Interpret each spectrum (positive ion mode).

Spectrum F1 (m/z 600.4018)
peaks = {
    59.0497: (8, "C3H7O+"),
    86.0967: (24, "C5H12N+"),
    89.0598: 27,
    104.1071: (76, "C5H14NO+"),
    124.9996: (6, "C2H6O4P+"),
    132.0741: 4,
    133.0860: 7,
    184.0735: (100, "C5H15NO4P+"),
    280.9048: 4,
    454.3169: 5
}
[M+H]+ of LPC 24:4, C32H58NO7P (rule-based lipid annotation). Retention 420 s.

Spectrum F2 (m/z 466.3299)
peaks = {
    84.0799: 10,
    155.0106: (7, "C3H8O5P+"),
    294.3155: (100, "C20H40N+"),
    295.3187: 9,
    312.3260: (46, "C20H42NO+"),
    313.3295: 5,
    317.2450: 4,
    392.2929: (5, "C20H43NO4P+ (C3H6O2 lost)"),
    448.3189: (18, "C23H47NO5P+ (H2O lost)"),
    466.3306: (19, "precursor")
}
Ion C23H49NO6P+, likely [M+H]+ of C23H48NO6P; structure open. Class: Glycerophospholipids. Retention 420 s.

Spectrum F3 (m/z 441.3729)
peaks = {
    81.0701: (33, "C6H9+"),
    95.0856: (100, "C7H11+"),
    107.0856: (44, "C8H11+"),
    109.1014: (44, "C8H13+"),
    133.1013: (28, "C10H13+"),
    135.1175: (46, "C10H15+"),
    149.1330: (34, "C11H17+"),
    229.1960: (36, "C17H25+"),
    423.3628: (42, "C30H47O+ (H2O lost)"),
    441.3723: (33, "precursor")
}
Ion C30H49O2+, likely [M+H]+ of C30H48O2; structure open. Class: Prenol lipids. Retention 420 s.
Ranked candidates: Soyaspongenol C, CC1(C)C=CC2(C)CCC3(C)C(=CCC4C5(C)CCC(O)C(C)(CO)C5CCC43C)C2C1 as [M+H]+: 0.29; soyasapogenol B, CC1(C)CC(O)C2(C)CCC3(C)C(=CCC4C5(C)CCC(O)C(C)(CO)C5CCC43C)C2C1 as [M+H-H2O]+: 0.08; CC1C(=O)CCC2C1(C)CCC1C2(C)CCC2(C)C3CC(C)(CO)CCC3(CO)CCC12C as [M+H-H2O]+: 0.03; none of these: 0.60

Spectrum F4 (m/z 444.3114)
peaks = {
    81.0700: (14, "C6H9+"),
    95.0856: (15, "C7H11+"),
    109.1012: (10, "C8H13+"),
    119.0496: (5, "C8H7O+"),
    123.0445: (23, "C7H7O2+"),
    136.0759: (100, "C8H10NO+"),
    151.0758: 5,
    165.0550: (63, "C9H9O3+"),
    165.0910: (27, "C10H13O2+"),
    182.0814: (93, "C9H12NO3+")
}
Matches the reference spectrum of FA 18:2 amide of tyrosine: C27H41NO4, ion [M+H]+. Compound class: N-acyl amide. Retention 425 s.

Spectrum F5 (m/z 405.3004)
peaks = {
    67.0545: (6, "C5H7+"),
    79.0545: (6, "C6H7+"),
    81.0702: (7, "C6H9+"),
    95.0855: (9, "C7H11+"),
    121.1011: (8, "C9H13+"),
    123.0442: (100, "C7H7O2+"),
    135.1175: (8, "C10H15+"),
    149.0600: (83, "C9H9O2+"),
    163.0757: (97, "C10H11O2+"),
    387.2903: (64, "C25H39O3+ (H2O lost)")
}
The ion is C25H41O4+. Class: Fatty Acyls. Retention 425 s.

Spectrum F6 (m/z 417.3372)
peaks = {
    57.0340: (17, "C3H5O+"),
    81.0701: (10, "C6H9+"),
    95.0858: (17, "C7H11+"),
    97.1015: (5, "C7H13+"),
    109.1014: (8, "C8H13+"),
    123.0444: (58, "C7H7O2+"),
    127.0560: 5,
    137.0601: (100, "C8H9O2+"),
    137.1323: (8, "C10H17+"),
    417.3341: (11, "precursor")
}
The ion is C27H45O3+. Retention 430 s.

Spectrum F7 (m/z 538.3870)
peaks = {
    60.0812: 2,
    86.0967: (14, "C5H12N+"),
    104.1070: (69, "C5H14NO+"),
    125.0000: 3,
    184.0735: (100, "C5H15NO4P+"),
    192.9608: 2,
    269.2711: 3,
    274.3276: 2,
    538.3862: (10, "precursor")
}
Fragments are those of a lysophosphatidylcholine. Mass fits LPC 19:0, C27H56NO7P, as [M+H]+. Retention 431 s.

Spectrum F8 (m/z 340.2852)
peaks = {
    55.0547: (14, "C4H7+"),
    60.0449: (38, "C2H6NO+"),
    69.0703: (25, "C5H9+"),
    81.0702: (16, "C6H9+"),
    83.0858: (28, "C6H11+"),
    95.0857: (21, "C7H11+"),
    97.1013: (20, "C7H13+"),
    280.2644: (17, "C18H34NO+ (C2H4O2 lost)"),
    298.2742: (19, "C18H36NO2+ (C2H2O lost)"),
    340.2858: (100, "precursor")
}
The ion is C20H38NO3+. Retention 431 s.

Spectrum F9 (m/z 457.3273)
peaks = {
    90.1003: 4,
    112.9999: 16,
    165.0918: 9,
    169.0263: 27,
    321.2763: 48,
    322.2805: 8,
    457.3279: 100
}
Not annotated. Retention 431 s.

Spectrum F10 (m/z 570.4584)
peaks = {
    87.0442: (4, "C4H7O2+"),
    89.0598: (100, "C4H9O2+"),
    133.0861: (65, "C6H13O3+"),
    177.1126: (18, "C8H17O4+"),
    283.1747: 2,
    371.2279: (15, "C16H35O9+")
}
Ion C29H64NO9+, likely [M+NH4]+ of C29H60O9; structure open. Class: Organooxygen compounds. Retention 439 s.
Ranked candidates for C29H60O9 [M+NH4]+: CCCCCCCCCCCC(C)OCCOCCOCCOCCOCCOCCOCCOCCO: 0.26; CCCCCCCCCCCCCOCCOCCOCCOCCOCCOCCOCCOCCO: 0.14; CCCCCCCCCCC(CC)OCCOCCOCCOCCOCCOCCOCCOCCO (in silico): 0.04; CCCCCCC(CCCCCC)OCCOCCOCCOCCOCCOCCOCCOCCO (in silico): 0.03; none of these: 0.53

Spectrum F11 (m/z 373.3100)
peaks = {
    55.0548: (7, "C4H7+"),
    57.0706: (4, "C4H9+"),
    69.0703: (18, "C5H9+"),
    83.0859: (7, "C6H11+"),
    97.1013: (7, "C7H13+"),
    123.0442: (100, "C7H7O2+"),
    137.0597: (17, "C8H9O2+"),
    149.0598: (5, "C9H9O2+"),
    163.0754: (16, "C10H11O2+"),
    373.3133: (25, "precursor")
}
The ion is C25H41O2+. Another ion of the same compound would help confirm this. Retention 441 s.

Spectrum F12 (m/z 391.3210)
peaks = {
    55.0547: (8, "C4H7+"),
    69.0701: (18, "C5H9+"),
    83.0857: (10, "C6H11+"),
    97.1014: (11, "C7H13+"),
    123.0442: (100, "C7H7O2+"),
    137.0601: (13, "C8H9O2+"),
    149.0597: (33, "C9H9O2+"),
    163.0757: (50, "C10H11O2+"),
    373.3110: (10, "C25H41O2+ (H2O lost)"),
    391.3221: (10, "precursor")
}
The ion is C25H43O3+. Retention 443 s.
Ranked candidates for C25H42O3 [M+H]+: 1-(3,5-dihydroxyphenyl)nonadecan-2-one, CCCCCCCCCCCCCCCCCC(=O)Cc1cc(O)cc(O)c1: 0.10; OCCCCCCCCCCC=CCCCCCCCc1cc(O)cc(O)c1 (in silico): 0.03; none of these: 0.87

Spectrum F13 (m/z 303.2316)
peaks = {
    81.0700: (14, "C6H9+"),
    93.0699: (9, "C7H9+"),
    95.0857: (10, "C7H11+"),
    119.0857: (14, "C9H11+"),
    121.1013: (9, "C9H13+"),
    131.0855: (10, "C10H11+"),
    137.0601: (22, "C8H9O2+"),
    147.1170: (14, "C11H15+"),
    161.1331: (12, "C12H17+"),
    303.2325: (100, "precursor")
}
The ion is C20H31O2+. Retention 444 s.

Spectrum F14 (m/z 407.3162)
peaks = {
    95.0856: (7, "C7H11+"),
    109.1013: (4, "C8H13+"),
    112.9994: 6,
    123.0441: (100, "C7H7O2+"),
    137.0601: 3,
    149.0599: 3,
    163.0754: 3,
    169.0262: 11,
    389.3058: (42, "C25H41O3+ (H2O lost)"),
    390.3096: 5
}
Ion C25H43O4+, likely [M+H]+ of C25H42O4; structure open. Retention 448 s.
Ranked candidates for C25H42O4 [M+H]+: O=C(O)CCCCCCCCCCCCCCCCCCc1cc(O)cc(O)c1 (in silico): 0.11; none of these: 0.89

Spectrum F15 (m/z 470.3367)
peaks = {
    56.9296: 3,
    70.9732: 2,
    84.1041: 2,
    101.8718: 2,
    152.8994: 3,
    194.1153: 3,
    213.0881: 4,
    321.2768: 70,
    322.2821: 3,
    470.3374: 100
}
Not annotated. Retention 449 s.

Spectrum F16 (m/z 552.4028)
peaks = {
    60.0813: 4,
    86.0966: (25, "C5H12N+"),
    101.1306: 3,
    104.1071: (78, "C5H14NO+"),
    125.0002: 4,
    126.9807: 3,
    130.9281: 2,
    184.0735: (100, "C5H15NO4P+"),
    421.0639: 3,
    552.4038: (6, "precursor")
}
Lipid: LPC 20:0 (C28H58NO7P, [M+H]+). The spectrum gives chain length, not branching or attachment site. Retention 452 s.

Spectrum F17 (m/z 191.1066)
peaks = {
    67.9353: 3,
    111.0440: (2, "C6H7O2+ (C6H8 lost)"),
    126.9722: 7,
    135.0807: (16, "C9H11O+ (C3H4O lost)"),
    140.9512: 3,
    145.1016: (3, "C11H13+ (CH2O2 lost)"),
    163.1122: (14, "C11H15O+ (CO lost)"),
    173.0955: (13, "C12H13O+ (H2O lost)"),
    176.0831: (11, "C11H12O2+•"),
    191.1067: (100, "precursor")
}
The ion is C12H15O2+. Retention 453 s.

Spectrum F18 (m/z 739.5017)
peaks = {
    70.0653: 3,
    86.0966: (100, "C5H12N+"),
    116.0707: (21, "C5H10NO2+"),
    120.0810: (29, "C8H10N+"),
    263.1391: (14, "C14H19N2O3+"),
    346.2749: 2,
    459.3585: (17, "C28H47N2O3+")
}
Ion C42H67N4O7+, likely [M+H]+ of C42H66N4O7; structure open. Class: Carboxylic acids and derivatives. Retention 454 s.
Ranked candidates for C42H66N4O7 [M+H]+: CCCCCC=CCC=CCCCCCCCC(=O)NC(C(=O)NC(C(=O)NC(Cc1ccccc1)C(=O)N1CCCC1C(=O)O)C(C)CC)C(C)O (in silico): 0.18; none of these: 0.82

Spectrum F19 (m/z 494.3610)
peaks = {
    84.0810: 9,
    104.1071: 3,
    155.0105: (3, "C3H8O5P+"),
    322.3471: (100, "C22H44N+"),
    323.3503: 14,
    340.3580: (51, "C22H46NO+"),
    341.3633: 3,
    420.3241: (9, "C22H47NO4P+ (C3H6O2 lost)"),
    476.3475: 16,
    494.3646: (18, "precursor")
}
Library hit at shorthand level: LPE O-20:1 | C25H52NO6P | [M+H]+. Belongs to ether lysophosphatidylethanolamine. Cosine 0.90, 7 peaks. Retention 459 s.

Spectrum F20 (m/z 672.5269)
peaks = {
    87.0442: 3,
    89.0599: (100, "C4H9O2+"),
    133.0862: (62, "C6H13O3+"),
    177.1125: (17, "C8H17O4+"),
    359.0317: 4,
    456.8132: 3,
    459.2798: (5, "C20H43O11+"),
    531.4931: 3,
    591.9424: 4,
    608.3845: 3
}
Ion C34H74NO11+, likely [M+NH4]+ of C34H70O11; structure open. Class: Organooxygen compounds. Retention 459 s.
Ranked candidates for C34H70O11 [M+NH4]+: CCCCCCCCCCCCCCOCCOCCOCCOCCOCCOCCOCCOCCOCCOCCO: 0.28; CCCCCCCCCCCCC(C)OCCOCCOCCOCCOCCOCCOCCOCCOCCOCCO (in silico): 0.05; none of these: 0.67

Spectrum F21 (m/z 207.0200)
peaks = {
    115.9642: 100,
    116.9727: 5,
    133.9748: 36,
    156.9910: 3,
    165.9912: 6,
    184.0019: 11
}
No annotation. Retention 459 s.

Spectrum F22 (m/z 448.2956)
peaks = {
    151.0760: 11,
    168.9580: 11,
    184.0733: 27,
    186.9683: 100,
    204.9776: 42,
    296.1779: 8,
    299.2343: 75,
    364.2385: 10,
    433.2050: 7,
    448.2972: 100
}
No annotation. Retention 460 s.

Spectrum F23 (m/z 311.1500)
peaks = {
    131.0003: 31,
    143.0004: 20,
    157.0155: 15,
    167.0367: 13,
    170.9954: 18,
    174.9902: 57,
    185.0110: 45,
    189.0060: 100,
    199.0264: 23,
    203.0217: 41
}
No confident match or formula. Retention 461 s.

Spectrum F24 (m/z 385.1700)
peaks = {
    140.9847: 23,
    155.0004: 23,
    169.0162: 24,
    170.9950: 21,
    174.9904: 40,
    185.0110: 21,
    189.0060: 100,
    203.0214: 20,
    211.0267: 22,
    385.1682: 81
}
Unknown. Retention 463 s.

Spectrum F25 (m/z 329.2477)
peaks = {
    81.0702: (15, "C6H9+"),
    93.0701: (12, "C7H9+"),
    119.0857: (12, "C9H11+"),
    121.1015: (15, "C9H13+"),
    131.0858: (12, "C10H11+"),
    133.1014: (13, "C10H13+"),
    147.1170: (12, "C11H15+"),
    161.1328: (12, "C12H17+"),
    175.1486: (11, "C13H19+"),
    329.2478: (100, "precursor")
}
The ion is C22H33O2+. Class: Fatty Acyls. Retention 463 s.

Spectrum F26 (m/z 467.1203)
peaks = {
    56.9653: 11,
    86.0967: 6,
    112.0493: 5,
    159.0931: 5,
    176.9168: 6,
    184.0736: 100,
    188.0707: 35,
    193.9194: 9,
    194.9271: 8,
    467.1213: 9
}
No annotation. Retention 464 s.

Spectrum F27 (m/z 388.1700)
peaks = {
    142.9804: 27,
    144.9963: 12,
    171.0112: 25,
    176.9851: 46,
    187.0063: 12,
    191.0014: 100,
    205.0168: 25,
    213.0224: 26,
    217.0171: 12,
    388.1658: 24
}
No annotation. Retention 464 s.

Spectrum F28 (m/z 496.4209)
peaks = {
    89.0599: 100,
    104.1072: 8,
    133.0861: 60,
    177.1121: 18,
    184.0735: 12,
    283.1752: (31, "C12H27O7+")
}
Ion C26H58NO7+, likely [M+NH4]+ of C26H54O7; structure open. Class: Organooxygen compounds. Retention 466 s.
Ranked candidates for C26H54O7 [M+NH4]+: 3,6,9,12,15,18-Hexaoxadotriacontan-1-ol, CCCCCCCCCCCCCCOCCOCCOCCOCCOCCOCCO: 0.30; CCCCCCCCCCCCC(C)OCCOCCOCCOCCOCCOCCO (in silico): 0.07; none of these: 0.63

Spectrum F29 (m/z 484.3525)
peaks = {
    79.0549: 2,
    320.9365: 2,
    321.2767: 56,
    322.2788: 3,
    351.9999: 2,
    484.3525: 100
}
No annotation. Retention 469 s.

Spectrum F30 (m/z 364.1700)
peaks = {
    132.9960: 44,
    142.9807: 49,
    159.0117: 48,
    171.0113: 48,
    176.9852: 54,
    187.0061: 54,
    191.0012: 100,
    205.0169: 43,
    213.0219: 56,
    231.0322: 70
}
Unknown. Retention 470 s.

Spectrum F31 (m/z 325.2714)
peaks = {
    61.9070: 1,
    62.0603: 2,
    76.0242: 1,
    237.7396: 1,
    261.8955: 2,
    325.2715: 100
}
Not annotated. Retention 471 s.

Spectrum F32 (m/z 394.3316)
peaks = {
    67.0546: (5, "C5H7+"),
    81.0702: (7, "C6H9+"),
    86.0966: (100, "C5H12N+"),
    95.0855: (8, "C7H11+"),
    109.1016: (2, "C8H13+"),
    123.0442: (11, "C7H7O2+"),
    132.1021: (80, "C6H14NO2+"),
    155.0112: 3,
    348.3272: (6, "C23H42NO+ (CH2O2 lost)"),
    394.3374: 5
}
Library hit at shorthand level: FA 18:2 amide of leucine | C24H43NO3 | [M+H]+. Compound class: N-acyl amide. Retention 471 s.

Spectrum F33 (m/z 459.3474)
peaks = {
    69.0702: (10, "C5H9+"),
    81.0702: (8, "C6H9+"),
    95.0857: (10, "C7H11+"),
    123.1166: (7, "C9H15+"),
    149.0965: (10, "C10H13O+"),
    165.0913: (100, "C10H13O2+"),
    191.1064: (7, "C12H15O2+"),
    205.1229: (13, "C13H17O2+"),
    419.1212: 15,
    459.3515: (7, "precursor")
}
The ion is C29H47O4+. Retention 471 s.

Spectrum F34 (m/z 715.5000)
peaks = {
    57.0704: (6, "C4H9+"),
    59.0496: (14, "C3H7O+"),
    67.0548: (5, "C5H7+"),
    86.0966: (100, "C5H12N+"),
    116.0708: (27, "C5H10NO2+"),
    120.0809: (37, "C8H10N+"),
    263.1390: (16, "C14H19N2O3+"),
    345.1536: 6,
    435.3581: (20, "C26H47N2O3+"),
    575.5048: 17
}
Ion C40H67N4O7+, likely [M+H]+ of C40H66N4O7; structure open. Class: Polypeptides. Retention 472 s.

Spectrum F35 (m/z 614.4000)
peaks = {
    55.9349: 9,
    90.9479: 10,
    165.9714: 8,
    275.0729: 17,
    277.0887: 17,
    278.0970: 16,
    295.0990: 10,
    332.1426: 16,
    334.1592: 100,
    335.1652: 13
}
No confident match or formula. Retention 472 s.

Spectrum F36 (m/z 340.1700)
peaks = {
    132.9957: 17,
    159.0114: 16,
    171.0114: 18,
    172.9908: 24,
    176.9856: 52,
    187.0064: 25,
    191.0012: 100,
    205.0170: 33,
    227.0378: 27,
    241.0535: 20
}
Not annotated. Retention 473 s.

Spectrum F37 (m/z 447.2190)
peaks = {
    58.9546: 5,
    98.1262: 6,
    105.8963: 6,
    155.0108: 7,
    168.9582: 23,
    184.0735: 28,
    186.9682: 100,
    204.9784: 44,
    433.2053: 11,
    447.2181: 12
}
Unknown. Retention 474 s.

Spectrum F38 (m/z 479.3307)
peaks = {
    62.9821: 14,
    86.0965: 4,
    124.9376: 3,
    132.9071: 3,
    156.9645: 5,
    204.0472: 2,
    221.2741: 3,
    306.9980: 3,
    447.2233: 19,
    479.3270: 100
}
Unassigned. Retention 475 s.

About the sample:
Organism: Mus musculus
Acquired on: Q Exactive
Extract: methanol-water (1:1)
Method: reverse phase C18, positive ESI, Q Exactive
Material: colon
Study: ABX 3D Mouse Plates 1-16
Keywords: 3DMouse
MassIVE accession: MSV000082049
